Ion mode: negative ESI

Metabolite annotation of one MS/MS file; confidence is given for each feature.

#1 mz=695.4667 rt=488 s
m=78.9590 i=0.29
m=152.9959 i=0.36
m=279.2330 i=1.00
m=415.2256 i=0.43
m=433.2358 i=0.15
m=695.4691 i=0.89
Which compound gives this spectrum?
Head-group and chain ions give phosphatidic acid: PA 18:2_18:2, C39H69O8P, [M-H]-.
Annotated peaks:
- 695.4691 C39H68O8P- (precursor)
- 433.2358 C21H38O7P-
- 415.2256 C21H36O6P-
- 279.2330 C18H31O2-
- 152.9959 C3H6O5P-
- 78.9590 O3P-

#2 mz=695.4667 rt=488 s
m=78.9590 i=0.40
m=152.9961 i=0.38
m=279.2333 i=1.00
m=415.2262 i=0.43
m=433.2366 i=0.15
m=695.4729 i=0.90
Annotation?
Level 3: PA 18:2_18:2 | C39H69O8P | [M-H]-.
Annotated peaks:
- 695.4729 C39H68O8P- (precursor)
- 433.2366 C21H38O7P-
- 415.2262 C21H36O6P-
- 279.2333 C18H31O2-
- 152.9961 C3H6O5P-
- 78.9590 O3P-

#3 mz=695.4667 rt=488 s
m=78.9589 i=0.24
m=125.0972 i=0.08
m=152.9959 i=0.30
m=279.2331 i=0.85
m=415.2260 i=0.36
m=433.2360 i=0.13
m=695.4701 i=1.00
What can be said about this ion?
Lipid: PA 18:2_18:2 (C39H69O8P, [M-H]-). Chain lengths come from the fragments; sn-positions and double-bond positions are open.
Annotated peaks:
- 695.4701 C39H68O8P- (precursor)
- 433.2360 C21H38O7P-
- 415.2260 C21H36O6P-
- 279.2331 C18H31O2-
- 152.9959 C3H6O5P-
- 125.0972 C8H13O-
- 78.9589 O3P-

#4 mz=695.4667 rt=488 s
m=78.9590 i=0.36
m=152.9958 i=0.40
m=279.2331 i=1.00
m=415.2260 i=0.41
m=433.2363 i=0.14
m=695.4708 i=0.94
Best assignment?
Lipid: PA 18:2_18:2 (C39H69O8P, [M-H]-).
Annotated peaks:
- 695.4708 C39H68O8P- (precursor)
- 433.2363 C21H38O7P-
- 415.2260 C21H36O6P-
- 279.2331 C18H31O2-
- 152.9958 C3H6O5P-
- 78.9590 O3P-

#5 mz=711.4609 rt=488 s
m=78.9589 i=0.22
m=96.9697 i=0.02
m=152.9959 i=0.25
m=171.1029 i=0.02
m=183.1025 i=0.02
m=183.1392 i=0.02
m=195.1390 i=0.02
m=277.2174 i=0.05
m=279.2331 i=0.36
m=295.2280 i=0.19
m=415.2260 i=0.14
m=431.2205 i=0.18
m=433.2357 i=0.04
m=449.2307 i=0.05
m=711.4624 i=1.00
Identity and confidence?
Ion formula C39H68O9P-; adduct and structure open. Likely class: Glycerophospholipids.
Annotated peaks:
- 711.4624 C39H68O9P- (precursor)
- 449.2307 C21H38O8P-
- 433.2357 C21H38O7P-
- 431.2205 C21H36O7P-
- 415.2260 C21H36O6P-
- 295.2280 C18H31O3-
- 279.2331 C18H31O2-
- 277.2174 C18H29O2-
- 195.1390 C12H19O2-
- 183.1392 C11H19O2-
- 183.1025 C10H15O3-
- 171.1029 C9H15O3-
- 152.9959 C3H6O5P-
- 96.9697 H2O4P-
- 78.9589 O3P-

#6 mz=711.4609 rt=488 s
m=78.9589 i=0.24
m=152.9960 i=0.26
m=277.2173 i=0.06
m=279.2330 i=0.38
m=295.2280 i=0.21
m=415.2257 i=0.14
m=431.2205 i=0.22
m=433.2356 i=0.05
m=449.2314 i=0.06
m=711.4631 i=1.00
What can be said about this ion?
Ion formula C39H68O9P-; adduct and structure open. Likely class: Glycerophospholipids.
Annotated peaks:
- 711.4631 C39H68O9P- (precursor)
- 449.2314 C21H38O8P-
- 433.2356 C21H38O7P-
- 431.2205 C21H36O7P-
- 415.2257 C21H36O6P-
- 295.2280 C18H31O3-
- 279.2330 C18H31O2-
- 277.2173 C18H29O2-
- 152.9960 C3H6O5P-
- 78.9589 O3P-

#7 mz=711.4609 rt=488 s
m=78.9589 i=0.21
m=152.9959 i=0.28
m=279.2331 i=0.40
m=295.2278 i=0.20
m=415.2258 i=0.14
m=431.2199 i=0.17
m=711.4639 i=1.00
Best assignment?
Ion formula C39H68O9P-; adduct and structure open. Likely class: Glycerophospholipids.
Annotated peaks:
- 711.4639 C39H68O9P- (precursor)
- 431.2199 C21H36O7P-
- 415.2258 C21H36O6P-
- 295.2278 C18H31O3-
- 279.2331 C18H31O2-
- 152.9959 C3H6O5P-
- 78.9589 O3P-

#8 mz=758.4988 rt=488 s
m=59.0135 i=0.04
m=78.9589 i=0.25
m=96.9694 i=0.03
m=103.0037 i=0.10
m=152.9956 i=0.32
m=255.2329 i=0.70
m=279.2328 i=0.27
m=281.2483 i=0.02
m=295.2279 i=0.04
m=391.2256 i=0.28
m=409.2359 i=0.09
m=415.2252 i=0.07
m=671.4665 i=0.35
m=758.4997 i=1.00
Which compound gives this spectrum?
Head-group and chain ions give phosphatidylserine: PS 16:0_18:2, C40H74NO10P, [M-H]-.
Annotated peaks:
- 758.4997 C40H73NO10P- (precursor)
- 671.4665 C37H68O8P-
- 415.2252 C21H36O6P-
- 409.2359 C19H38O7P-
- 391.2256 C19H36O6P-
- 295.2279 C18H31O3-
- 279.2328 C18H31O2-
- 255.2329 C16H31O2-
- 152.9956 C3H6O5P-
- 103.0037 C3H3O4-
- 96.9694 H2O4P-
- 78.9589 O3P-
- 59.0135 C2H3O2-

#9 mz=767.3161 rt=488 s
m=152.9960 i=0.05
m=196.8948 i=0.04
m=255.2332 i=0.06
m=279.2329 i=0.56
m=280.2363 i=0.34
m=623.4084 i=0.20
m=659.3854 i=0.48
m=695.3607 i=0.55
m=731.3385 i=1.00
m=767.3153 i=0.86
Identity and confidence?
Unassigned.

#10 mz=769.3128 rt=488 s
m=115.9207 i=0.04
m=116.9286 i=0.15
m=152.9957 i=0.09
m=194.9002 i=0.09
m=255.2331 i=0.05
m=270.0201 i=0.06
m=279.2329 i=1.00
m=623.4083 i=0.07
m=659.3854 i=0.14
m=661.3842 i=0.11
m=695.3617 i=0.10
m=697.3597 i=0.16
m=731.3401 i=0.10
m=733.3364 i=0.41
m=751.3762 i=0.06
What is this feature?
Unknown.

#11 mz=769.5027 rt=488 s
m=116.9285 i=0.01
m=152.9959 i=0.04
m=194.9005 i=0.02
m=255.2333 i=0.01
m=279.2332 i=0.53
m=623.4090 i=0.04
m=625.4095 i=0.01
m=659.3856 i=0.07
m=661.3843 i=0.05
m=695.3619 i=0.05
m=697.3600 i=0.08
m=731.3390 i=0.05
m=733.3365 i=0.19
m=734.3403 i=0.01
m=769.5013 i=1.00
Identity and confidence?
PG 18:2_18:2, C42H75O10P, [M-H]-; phosphatidylglycerol (or its isomer BMP) by its class-specific fragments. Chain lengths come from the fragments; sn-positions and double-bond positions are open.
Annotated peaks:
- 769.5013 C42H74O10P- (precursor)
- 623.4090 C35H60O7P-
- 279.2332 C18H31O2-
- 152.9959 C3H6O5P-

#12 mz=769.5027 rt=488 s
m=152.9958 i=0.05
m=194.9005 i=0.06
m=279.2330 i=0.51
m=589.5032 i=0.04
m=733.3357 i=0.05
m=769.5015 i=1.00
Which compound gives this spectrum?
phosphatidylglycerol (or its isomer BMP); PG 18:2_18:2; C42H75O10P; [M-H]-.
Annotated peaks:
- 769.5015 C42H74O10P- (precursor)
- 279.2330 C18H31O2-
- 152.9958 C3H6O5P-

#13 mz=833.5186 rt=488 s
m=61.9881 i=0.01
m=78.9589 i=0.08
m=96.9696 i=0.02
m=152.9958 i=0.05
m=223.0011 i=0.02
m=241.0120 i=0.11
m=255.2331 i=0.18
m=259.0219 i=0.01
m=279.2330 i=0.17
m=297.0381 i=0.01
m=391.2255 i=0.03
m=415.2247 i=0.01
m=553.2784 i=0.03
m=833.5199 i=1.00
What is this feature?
Level 3: PI 16:0_18:2 | C43H79O13P | [M-H]-.
Annotated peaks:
- 833.5199 C43H78O13P- (precursor)
- 553.2784 C25H46O11P-
- 391.2255 C19H36O6P-
- 279.2330 C18H31O2-
- 255.2331 C16H31O2-
- 241.0120 C6H10O8P-
- 223.0011 C6H8O7P-
- 152.9958 C3H6O5P-
- 96.9696 H2O4P-
- 78.9589 O3P-

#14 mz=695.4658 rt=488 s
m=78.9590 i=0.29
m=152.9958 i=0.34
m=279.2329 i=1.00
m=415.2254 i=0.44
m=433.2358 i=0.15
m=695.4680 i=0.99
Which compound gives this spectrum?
[M-H]- of PA 18:2_18:2, C39H69O8P (rule-based lipid annotation). Chain lengths come from the fragments; sn-positions and double-bond positions are open.
Annotated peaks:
- 695.4680 C39H68O8P- (precursor)
- 433.2358 C21H38O7P-
- 415.2254 C21H36O6P-
- 279.2329 C18H31O2-
- 152.9958 C3H6O5P-
- 78.9590 O3P-

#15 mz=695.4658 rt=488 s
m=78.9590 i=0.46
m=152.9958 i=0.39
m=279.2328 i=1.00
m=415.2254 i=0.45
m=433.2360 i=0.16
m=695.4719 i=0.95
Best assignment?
Lipid: PA 18:2_18:2 (C39H69O8P, [M-H]-).
Annotated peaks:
- 695.4719 C39H68O8P- (precursor)
- 433.2360 C21H38O7P-
- 415.2254 C21H36O6P-
- 279.2328 C18H31O2-
- 152.9958 C3H6O5P-
- 78.9590 O3P-

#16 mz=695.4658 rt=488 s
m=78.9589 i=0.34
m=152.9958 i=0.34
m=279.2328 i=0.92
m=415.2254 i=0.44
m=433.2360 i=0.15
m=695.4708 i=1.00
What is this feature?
Fragments are those of a phosphatidic acid. Mass fits PA 18:2_18:2, C39H69O8P, as [M-H]-. Double-bond positions are not determined.
Annotated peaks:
- 695.4708 C39H68O8P- (precursor)
- 433.2360 C21H38O7P-
- 415.2254 C21H36O6P-
- 279.2328 C18H31O2-
- 152.9958 C3H6O5P-
- 78.9589 O3P-

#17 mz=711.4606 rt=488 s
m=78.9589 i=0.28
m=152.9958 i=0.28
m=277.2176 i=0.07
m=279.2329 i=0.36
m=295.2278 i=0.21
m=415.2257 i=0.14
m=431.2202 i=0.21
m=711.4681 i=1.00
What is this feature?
Unassigned.

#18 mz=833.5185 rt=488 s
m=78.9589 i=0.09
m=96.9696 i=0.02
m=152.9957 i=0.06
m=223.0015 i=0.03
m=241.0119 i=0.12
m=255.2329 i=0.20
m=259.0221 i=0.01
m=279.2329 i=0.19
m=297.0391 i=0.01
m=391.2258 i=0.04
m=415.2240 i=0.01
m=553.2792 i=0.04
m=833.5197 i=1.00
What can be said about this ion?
Head-group and chain ions give phosphatidylinositol: PI 16:0_18:2, C43H79O13P, [M-H]-.
Annotated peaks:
- 833.5197 C43H78O13P- (precursor)
- 553.2792 C25H46O11P-
- 391.2258 C19H36O6P-
- 297.0391 C9H14O9P-
- 279.2329 C18H31O2-
- 259.0221 C6H12O9P-
- 255.2329 C16H31O2-
- 241.0119 C6H10O8P-
- 223.0015 C6H8O7P-
- 152.9957 C3H6O5P-
- 96.9696 H2O4P-
- 78.9589 O3P-

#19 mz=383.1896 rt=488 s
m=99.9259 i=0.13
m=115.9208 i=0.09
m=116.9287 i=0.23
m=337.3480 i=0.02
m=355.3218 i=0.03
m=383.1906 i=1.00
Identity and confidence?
Unassigned.

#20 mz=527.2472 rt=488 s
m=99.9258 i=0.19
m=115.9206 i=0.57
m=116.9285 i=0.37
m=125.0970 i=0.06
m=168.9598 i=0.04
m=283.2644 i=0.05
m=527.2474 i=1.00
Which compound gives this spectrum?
Unassigned.

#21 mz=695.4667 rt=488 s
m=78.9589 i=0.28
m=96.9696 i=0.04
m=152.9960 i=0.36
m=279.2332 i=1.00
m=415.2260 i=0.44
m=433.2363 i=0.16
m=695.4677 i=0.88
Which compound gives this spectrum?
PA 18:2_18:2, C39H69O8P, [M-H]-; phosphatidic acid by its class-specific fragments. Chain lengths come from the fragments; sn-positions and double-bond positions are open.
Annotated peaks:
- 695.4677 C39H68O8P- (precursor)
- 433.2363 C21H38O7P-
- 415.2260 C21H36O6P-
- 279.2332 C18H31O2-
- 152.9960 C3H6O5P-
- 78.9589 O3P-

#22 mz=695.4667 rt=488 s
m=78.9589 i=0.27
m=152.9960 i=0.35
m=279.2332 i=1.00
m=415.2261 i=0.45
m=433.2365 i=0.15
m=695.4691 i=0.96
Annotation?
PA 18:2_18:2, C39H69O8P, [M-H]-; phosphatidic acid by its class-specific fragments.
Annotated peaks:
- 695.4691 C39H68O8P- (precursor)
- 433.2365 C21H38O7P-
- 415.2261 C21H36O6P-
- 279.2332 C18H31O2-
- 152.9960 C3H6O5P-
- 78.9589 O3P-

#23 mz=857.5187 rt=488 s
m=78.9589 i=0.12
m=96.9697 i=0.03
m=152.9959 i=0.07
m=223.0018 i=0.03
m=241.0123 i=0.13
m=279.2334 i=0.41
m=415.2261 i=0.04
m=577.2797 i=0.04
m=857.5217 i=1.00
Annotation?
Level 3: PI 18:2_18:2 | C45H79O13P | [M-H]-. Chain lengths come from the fragments; sn-positions and double-bond positions are open.
Annotated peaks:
- 857.5217 C45H78O13P- (precursor)
- 577.2797 C27H46O11P-
- 415.2261 C21H36O6P-
- 279.2334 C18H31O2-
- 241.0123 C6H10O8P-
- 223.0018 C6H8O7P-
- 152.9959 C3H6O5P-
- 96.9697 H2O4P-
- 78.9589 O3P-

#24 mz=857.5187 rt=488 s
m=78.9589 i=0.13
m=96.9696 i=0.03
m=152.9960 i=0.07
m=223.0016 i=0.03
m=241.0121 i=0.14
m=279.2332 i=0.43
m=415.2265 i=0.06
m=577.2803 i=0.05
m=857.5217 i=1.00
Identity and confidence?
Fragments are those of a phosphatidylinositol. Mass fits PI 18:2_18:2, C45H79O13P, as [M-H]-. Double-bond positions are not determined.
Annotated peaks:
- 857.5217 C45H78O13P- (precursor)
- 577.2803 C27H46O11P-
- 415.2265 C21H36O6P-
- 279.2332 C18H31O2-
- 241.0121 C6H10O8P-
- 223.0016 C6H8O7P-
- 152.9960 C3H6O5P-
- 96.9696 H2O4P-
- 78.9589 O3P-

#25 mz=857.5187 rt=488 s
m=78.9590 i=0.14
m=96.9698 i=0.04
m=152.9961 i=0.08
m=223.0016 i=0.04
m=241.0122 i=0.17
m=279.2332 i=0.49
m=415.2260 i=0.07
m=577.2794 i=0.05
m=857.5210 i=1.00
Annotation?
Head-group and chain ions give phosphatidylinositol: PI 18:2_18:2, C45H79O13P, [M-H]-. Chain lengths come from the fragments; sn-positions and double-bond positions are open.
Annotated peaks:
- 857.5210 C45H78O13P- (precursor)
- 577.2794 C27H46O11P-
- 415.2260 C21H36O6P-
- 279.2332 C18H31O2-
- 241.0122 C6H10O8P-
- 223.0016 C6H8O7P-
- 152.9961 C3H6O5P-
- 96.9698 H2O4P-
- 78.9590 O3P-

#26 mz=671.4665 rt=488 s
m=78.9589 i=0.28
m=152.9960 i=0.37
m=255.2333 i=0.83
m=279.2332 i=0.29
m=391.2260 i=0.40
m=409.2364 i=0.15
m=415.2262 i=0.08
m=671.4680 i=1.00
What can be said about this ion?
Fragments are those of a phosphatidic acid. Mass fits PA 16:0_18:2, C37H69O8P, as [M-H]-. Chain lengths come from the fragments; sn-positions and double-bond positions are open.
Annotated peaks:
- 671.4680 C37H68O8P- (precursor)
- 415.2262 C21H36O6P-
- 409.2364 C19H38O7P-
- 391.2260 C19H36O6P-
- 279.2332 C18H31O2-
- 255.2333 C16H31O2-
- 152.9960 C3H6O5P-
- 78.9589 O3P-

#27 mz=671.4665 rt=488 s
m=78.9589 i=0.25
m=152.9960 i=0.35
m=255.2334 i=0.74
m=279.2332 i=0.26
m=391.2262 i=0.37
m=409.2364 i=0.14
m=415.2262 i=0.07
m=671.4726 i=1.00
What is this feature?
Lipid: PA 16:0_18:2 (C37H69O8P, [M-H]-). Chain lengths come from the fragments; sn-positions and double-bond positions are open.
Annotated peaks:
- 671.4726 C37H68O8P- (precursor)
- 415.2262 C21H36O6P-
- 409.2364 C19H38O7P-
- 391.2262 C19H36O6P-
- 279.2332 C18H31O2-
- 255.2334 C16H31O2-
- 152.9960 C3H6O5P-
- 78.9589 O3P-

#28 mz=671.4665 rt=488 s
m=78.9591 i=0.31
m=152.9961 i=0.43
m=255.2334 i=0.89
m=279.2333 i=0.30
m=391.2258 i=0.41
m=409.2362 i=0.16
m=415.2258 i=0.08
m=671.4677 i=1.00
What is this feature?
Head-group and chain ions give phosphatidic acid: PA 16:0_18:2, C37H69O8P, [M-H]-.
Annotated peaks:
- 671.4677 C37H68O8P- (precursor)
- 415.2258 C21H36O6P-
- 409.2362 C19H38O7P-
- 391.2258 C19H36O6P-
- 279.2333 C18H31O2-
- 255.2334 C16H31O2-
- 152.9961 C3H6O5P-
- 78.9591 O3P-

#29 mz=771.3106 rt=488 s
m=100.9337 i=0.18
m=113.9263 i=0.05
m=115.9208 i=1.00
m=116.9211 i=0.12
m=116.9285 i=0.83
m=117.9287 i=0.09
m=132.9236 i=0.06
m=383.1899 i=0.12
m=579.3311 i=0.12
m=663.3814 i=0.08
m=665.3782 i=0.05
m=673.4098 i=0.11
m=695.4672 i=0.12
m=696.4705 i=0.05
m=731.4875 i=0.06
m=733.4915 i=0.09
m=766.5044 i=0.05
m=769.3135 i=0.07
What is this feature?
No confident match or formula.
